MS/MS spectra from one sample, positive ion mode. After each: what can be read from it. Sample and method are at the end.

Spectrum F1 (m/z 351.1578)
strong (>30%): 351.1579 [C22H23O4+ (precursor)]
medium (5-30%): 322.1190 [C20H18O4+•]
weak (<5%): 239.0685 242.0577 253.0851 [C16H13O3+ loss of C6H10O] 267.1013 [C17H15O3+ loss of C5H8O] 279.1009 [C18H15O3+ loss of C4H8O] 282.0880 [C17H14O4+•] 294.1246 [C19H18O3+•] 295.0950 [C18H15O4+ loss of C4H8] 304.1079 [C20H16O3+•] 307.0958 [C19H15O4+ loss of C3H8] 308.1396 318.1239 321.1106 [C20H17O4+ loss of C2H6] 321.1480 [C21H21O3+ loss of CH2O] 323.1226 336.1338 [C21H20O4+•]
Call: The ion is C22H23O4+. It comes off at 10.7 min.

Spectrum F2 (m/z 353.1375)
strong (>30%): 353.1366 [C21H21O5+ (precursor)]
medium (5-30%): 281.0797 [C17H13O4+ loss of C4H8O] 324.0981 [C19H16O5+•] 325.1419 [C20H21O4+ loss of CO]
weak (<5%): 69.0698 [C5H9+] 95.0851 [C7H11+] 253.0855 [C16H13O3+] 255.0645 [C15H11O4+ loss of C6H10O] 269.0791 [C16H13O4+ loss of C5H8O] 278.0919 296.1038 [C18H16O4+•] 297.0743 [C17H13O5+ loss of C4H8] 309.0751 [C18H13O5+ loss of C3H8] 323.0897 [C19H15O5+ loss of C2H6] 323.1223 325.1021 326.1460 338.1137 [C20H18O5+•]
Call: The ion is C21H21O5+. It comes off at 11.1 min.

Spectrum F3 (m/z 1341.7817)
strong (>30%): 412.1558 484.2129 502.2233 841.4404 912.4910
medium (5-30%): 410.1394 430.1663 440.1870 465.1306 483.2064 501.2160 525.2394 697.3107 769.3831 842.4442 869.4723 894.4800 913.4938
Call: Unknown. It comes off at 9.4 min.

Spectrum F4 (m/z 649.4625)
strong (>30%): 649.4625 [C36H66NaO8+ (precursor)]
medium (5-30%): 67.0542 [C5H7+] 81.0696 [C6H9+] 95.0854 [C7H11+] 97.1010 [C7H13+] 109.1009 [C8H13+] 125.0957 [C8H13O+] 195.0987 [C9H16NaO3+] 393.2234 [C20H34NaO6+] 477.3537 [C27H50NaO5+] 489.3533 [C28H50NaO5+]
weak (<5%): 55.0544 [C4H7+] 57.0701 [C4H9+] 69.0699 [C5H9+] 71.0854 [C5H11+] 83.0852 [C6H11+] 107.0853 [C8H11+] 609.2934
Call: Ion C36H66NaO8+, likely [M+Na]+ of C36H66O8; structure open. It comes off at 9.6 min.

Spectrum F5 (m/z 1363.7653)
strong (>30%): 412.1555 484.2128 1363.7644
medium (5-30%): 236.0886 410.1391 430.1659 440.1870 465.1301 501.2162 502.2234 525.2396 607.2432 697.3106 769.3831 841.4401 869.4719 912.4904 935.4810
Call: No annotation. It comes off at 10.9 min.

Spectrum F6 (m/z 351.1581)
strong (>30%): 351.1579 [C22H23O4+ (precursor)]
medium (5-30%): 307.0956 [C19H15O4+ loss of C3H8] 322.1187 [C20H18O4+•]
weak (<5%): 253.0835 279.1006 [C18H15O3+ loss of C4H8O] 289.0840 [C19H13O3+ loss of C3H10O] 294.1237 [C19H18O3+•] 304.1082 [C20H16O3+•] 308.1399 318.1246 [C21H18O3+•] 321.1110 [C20H17O4+ loss of C2H6] 321.1478 [C21H21O3+ loss of CH2O] 322.1556 323.1215 336.1346 [C21H20O4+•]
Call: The ion is C22H23O4+. It comes off at 11.1 min.

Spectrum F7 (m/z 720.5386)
strong (>30%): 67.0542 [C5H7+] 81.0697 [C6H9+] 93.0696 [C7H9+] 95.0853 [C7H11+] 109.1010 [C8H13+] 149.1321 [C11H17+] 423.2726 [C24H39O6+] 491.3718 [C30H51O5+] 531.4027 [C33H55O5+]
medium (5-30%): 69.0698 [C5H9+] 83.0854 [C6H11+] 107.0852 [C8H11+] 125.0960 [C8H13O+] 133.1008 [C10H13+] 173.1169 [C9H17O3+] 195.1379 [C12H19O2+] 492.3739 532.4042
Call: Ion C42H74NO8+, likely [M+NH4]+ of C42H70O8; structure open. It comes off at 9.9 min.

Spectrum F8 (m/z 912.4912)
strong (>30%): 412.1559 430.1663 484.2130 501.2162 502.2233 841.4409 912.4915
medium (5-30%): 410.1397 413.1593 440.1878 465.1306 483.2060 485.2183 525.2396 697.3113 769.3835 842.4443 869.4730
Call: Not annotated. It comes off at 9.7 min.

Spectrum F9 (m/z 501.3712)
strong (>30%): 69.0698 [C5H9+] 413.3190 [C31H41+ loss of C4H8O2] 501.3715 [C35H49O2+ (precursor)]
medium (5-30%): 57.0701 [C4H9+] 81.0696 [C6H9+] 83.0853 [C6H11+] 105.0696 [C8H9+] 125.1320 [C9H17+] 239.1790 [C18H23+] 273.1639 [C21H21+] 275.1798 287.1787 [C22H23+] 289.1943 [C22H25+] 401.3187 [C30H41+] 414.3227 455.3665 [C34H47+ loss of CH2O2] 457.3799 [C34H49+ loss of CO2] 483.3610 [C35H47O+ loss of H2O]
Call: Ion formula probably C35H49O2+. It comes off at 10.4 min.

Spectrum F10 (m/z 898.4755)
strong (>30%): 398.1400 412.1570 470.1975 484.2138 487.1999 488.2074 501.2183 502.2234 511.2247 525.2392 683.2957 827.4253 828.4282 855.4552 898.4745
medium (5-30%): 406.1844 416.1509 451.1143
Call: Unassigned. It comes off at 9.7 min.

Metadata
Source: Alternaria
Mass spectrometer: Q Exactive
Method: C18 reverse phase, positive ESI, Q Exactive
Material: fungal culture extract
Time: 3 weeks
Extract: ethyl acetate
Data set: Chemical and Genetic Fungal Diversity
Keywords: LCMS, ALTERNARIA
Repository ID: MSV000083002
